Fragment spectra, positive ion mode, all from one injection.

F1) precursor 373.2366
373.2378	999	precursor
269.2256	667	C20H29+ loss of C3H4O4
119.0853	434	C9H11+
145.1008	356	C11H13+
95.0854	313	C7H11+
81.0699	254	C6H9+
159.1165	246	C12H15+
147.1165	234	C11H15+
105.0697	231	C8H9+
109.1010	224	C8H13+
Best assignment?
Ion formula C23H33O4+; adduct and structure open. Likely class: Prenol lipids. Observed at 438 s.

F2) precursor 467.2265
345.2056	999	C21H29O4+ loss of C3H6O5
139.0387	519	C7H7O3+
81.0699	453	C6H9+
181.0855	369	C10H13O3+
327.1946	299	C21H27O3+ loss of C3H8O6
95.0854	265	C7H11+
223.0965	262	C12H15O4+
179.0700	231	C10H11O3+
147.1166	190	C11H15+
183.0648	179	C9H11O4+
What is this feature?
Ion formula probably C24H35O9+. Observed at 443 s.

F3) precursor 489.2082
489.2092	999	precursor
385.1979	553	C21H30NaO5+ loss of C3H4O4
245.0783	111	C12H14NaO4+
445.2172	69
427.2094	53	C23H32NaO6+ loss of CH2O3
403.2096	51	C23H31O6+ loss of CH3NaO3
123.1164	40	C9H15+
81.0699	30	C6H9+
247.0570	26	C11H12NaO5+
203.0521	25	C6H12NaO6+
Identity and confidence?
Likely formula C24H34O9 ([M+Na]+, ion C24H34NaO9+). Observed at 444 s.

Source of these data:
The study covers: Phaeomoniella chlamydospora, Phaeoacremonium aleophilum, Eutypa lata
MS platform: Q Exactive
Material: fungal culture extract
Title: Fungal Siderophores
Repository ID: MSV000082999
